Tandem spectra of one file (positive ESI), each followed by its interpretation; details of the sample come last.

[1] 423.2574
70.065	20 "C4H8N+";
72.081	22 "C4H10N+";
74.061	3;
84.045	10 "C4H6NO+";
84.081	12 "C5H10N+";
86.097	64 "C5H12N+";
87.100	4;
102.055	7 "C4H8NO2+";
110.071	9 "C5H8N3+";
120.081	16 "C8H10N+";
129.102	11 "C6H13N2O+";
136.075	6 "C8H10NO+";
140.069	3;
147.113	3;
154.084	3;
154.105	2;
159.090	2;
173.129	2;
175.119	3;
187.145	3;
197.090	21 "C7H14N2NaO3+";
197.129	2;
211.106	22 "C8H16N2NaO3+";
215.141	2;
264.168	9 "C12H23N3NaO2+";
278.184	2;
292.164	3;
310.173	87 "C13H25N3NaO4+";
311.174	3;
364.079	2;
423.258	100 "precursor"
Annotation: Ion C19H36N4NaO5+, likely [M+Na]+ of C19H36N4O5; structure open. Likely class: Polypeptides. Retention time: 3.1 min.

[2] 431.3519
57.070	3;
69.070	3;
83.086	2;
97.102	2;
111.117	2;
151.076	100 "C9H11O2+";
152.079	3;
165.091	48 "C10H13O2+"
Annotation: Composition C28H47O3+; not identified further. Likely class: Prenol lipids. Retention time: 7.4 min.

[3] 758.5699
60.081	2;
86.097	14 "C5H12N+";
125.000	6 "C2H6O4P+";
146.982	12;
184.074	100 "C5H15NO4P+"
Annotation: [M+H]+ of PC 34:2, C42H80NO8P. Retention time: 7.7 min.

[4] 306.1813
109.101	2;
122.073	2;
126.104	13;
137.096	6 "C9H13O+";
138.067	2;
150.067	21 "C9H10O2+•";
151.075	100 "C9H11O2+";
152.081	3;
162.068	20 "C10H10O2+•";
164.083	6;
178.063	5;
189.092	2;
190.099	5;
191.107	22 "C12H15O2+";
255.139	5;
270.160	9 "C16H20N3O+";
288.172	11 "C16H22N3O2+";
306.182	49 "precursor"
Annotation: Ion C16H24N3O3+; neutral C16H23N3O3, RDBE 7; structure open. Retention time: 5.1 min.

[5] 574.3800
59.050	83 "C3H7O+";
70.066	26;
72.081	7;
84.081	7;
86.097	34;
88.039	3;
89.060	6 "C4H9O2+";
103.076	14 "C5H11O2+";
110.071	7;
117.091	5 "C6H13O2+";
120.081	6;
129.102	5;
131.071	100 "C6H11O3+";
132.074	3;
136.076	5;
189.109	4;
250.186	3;
504.962	4
Annotation: Composition C26H56NO12+; not identified further. Retention time: 4.2 min.

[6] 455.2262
70.066	10 "C4H8N+";
72.081	5 "C4H10N+";
84.045	3 "C4H6NO+";
84.081	4 "C5H10N+";
86.097	22 "C5H12N+";
87.055	2;
87.100	1;
88.039	2;
102.055	2;
104.053	1;
110.071	6 "C5H8N3+";
120.081	8 "C8H10N+";
129.103	3 "C6H13N2O+";
130.086	2;
136.075	2 "C8H10NO+";
138.053	3 "C5H9NNaO2+";
143.118	2 "C7H15N2O+";
147.113	2;
150.053	4 "C6H9NNaO2+";
157.134	4 "C8H17N2O+";
165.100	2 "C7H14N2NaO+";
188.068	18 "C9H11NNaO2+";
192.111	1;
201.123	1;
211.106	15 "C8H16N2NaO3+";
285.121	2;
312.168	12 "C16H23N3NaO2+";
340.165	3;
358.174	45 "C17H25N3NaO4+";
359.177	3;
427.235	1;
455.227	100 "precursor"
Annotation: Ion C22H32N4NaO5+, likely [M+Na]+ of C22H32N4O5; structure open. Retention time: 2.8 min.

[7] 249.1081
56.050	8 "C3H6N+";
60.081	14 "C3H10N+";
70.065	22 "C4H8N+";
72.081	12 "C4H10N+";
74.060	46 "C3H8NO+";
83.061	7 "C4H7N2+";
84.045	27 "C4H6NO+";
84.081	93 "C5H10N+";
85.029	100 "C4H5O2+";
85.084	8;
86.097	25 "C5H12N+";
87.044	6 "C4H7O2+";
87.100	7;
88.039	6 "C3H6NO2+";
101.107	8 "C5H13N2+";
102.055	10 "C4H8NO2+";
103.039	14 "C4H7O3+";
110.071	19;
120.066	13 "C4H10NO3+";
120.081	9 "C8H10N+";
129.004	8;
129.102	53 "C6H13N2O+";
130.050	10 "C5H8NO3+";
130.086	30 "C6H12NO2+";
130.106	6;
134.027	8;
136.076	7 "C8H10NO+";
143.019	7;
147.014	14;
147.113	26 "C6H15N2O2+";
148.061	12 "C5H10NO4+";
172.952	7;
175.119	12;
186.968	7;
189.024	10;
189.076	12 "C8H13O5+"
Annotation: Ion C9H17N2O6+, likely [M+H]+ of C9H16N2O6; structure open. Likely class: Carboxylic acids and derivatives. Retention time: 0.3 min.

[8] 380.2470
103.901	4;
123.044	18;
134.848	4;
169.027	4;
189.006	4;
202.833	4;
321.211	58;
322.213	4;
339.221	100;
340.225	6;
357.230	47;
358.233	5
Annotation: Unassigned. Retention time: 6.8 min.

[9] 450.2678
70.065	14;
81.070	11 "C6H9+";
86.097	29;
93.070	7 "C7H9+";
95.086	14 "C7H11+";
105.070	7 "C8H9+";
107.086	20 "C8H11+";
110.071	25;
119.086	13 "C9H11+";
120.081	15;
121.101	15 "C9H13+";
126.022	77 "C2H8NO3S+";
129.102	5;
133.102	14 "C10H13+";
135.117	52 "C10H15+";
145.101	7 "C11H13+";
147.117	84 "C11H15+";
149.132	35 "C11H17+";
156.077	13;
159.117	7;
161.132	100 "C12H17+";
163.111	7 "C11H15O+";
163.148	6 "C12H19+";
175.148	16 "C13H19+";
177.128	31 "C12H17O+";
187.148	6 "C14H19+";
189.128	5 "C13H17O+";
201.164	15 "C15H21+";
208.064	20 "C7H14NO4S+";
211.148	5;
283.243	7;
288.126	14 "C13H22NO4S+";
302.142	6 "C14H24NO4S+";
307.242	14 "C23H31+";
325.254	27 "C23H33O+";
450.262	60
Annotation: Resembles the [M+H-2H2O]+ spectrum of Tauro-Obeticholic acid (CCC1C(O)C2C3CCC(C(C)CCC(=O)NCCS(=O)(=O)O)C3(C)CCC2C2(C)CCC(O)CC12, m/z 492.3142); the precursor differs by -C3H6. That gives C25H40NO4S+. The formula is firmer than the structure. Retention time: 3.7 min.

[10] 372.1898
54.976	3;
60.045	4 "C2H6NO+";
70.065	34 "C4H8N+";
72.081	34 "C4H10N+";
84.045	16 "C4H6NO+";
84.081	23 "C5H10N+";
86.097	100 "C5H12N+";
110.071	17 "C5H8N3+";
120.081	17 "C8H10N+";
129.102	14 "C6H13N2O+";
130.086	5 "C6H12NO2+";
147.114	4;
156.077	3;
166.087	12 "C9H12NO2+";
173.128	6 "C8H17N2O2+";
188.068	22 "C9H11NNaO2+";
225.121	36 "C9H18N2NaO3+";
259.106	8 "C12H16N2NaO3+";
367.012	4;
372.190	74 "precursor"
Annotation: Ion C18H27N3NaO4+, likely [M+Na]+ of C18H27N3O4; structure open. Retention time: 3.0 min.

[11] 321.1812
55.055	7 "C4H7+";
70.065	2;
81.070	4;
83.086	21 "C6H11+";
95.086	3;
108.081	67 "C7H10N+";
126.091	45 "C7H12NO+";
136.076	22 "C8H10NO+";
150.091	82 "C9H12NO+";
166.087	2;
168.102	100 "C9H14NO2+";
169.106	3;
178.086	52 "C10H12NO2+";
179.090	2;
196.097	27 "C10H14NO3+";
233.165	7 "C14H21N2O+";
261.159	2;
275.175	35 "C16H23N2O2+";
285.159	3;
293.186	7 "C16H25N2O3+";
303.171	25 "C17H23N2O3+";
321.178	7 "precursor"
Annotation: Ion C17H25N2O4+, likely [M+H]+ of C17H24N2O4; structure open. Retention time: 3.6 min.

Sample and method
Species: Mus musculus
Acquired on: Q Exactive
Extract: methanol-water (1:1)
Method: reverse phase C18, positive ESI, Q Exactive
Material: caecum
Title: ABX 3D Mouse Plates 1-16
Tags: 3DMouse
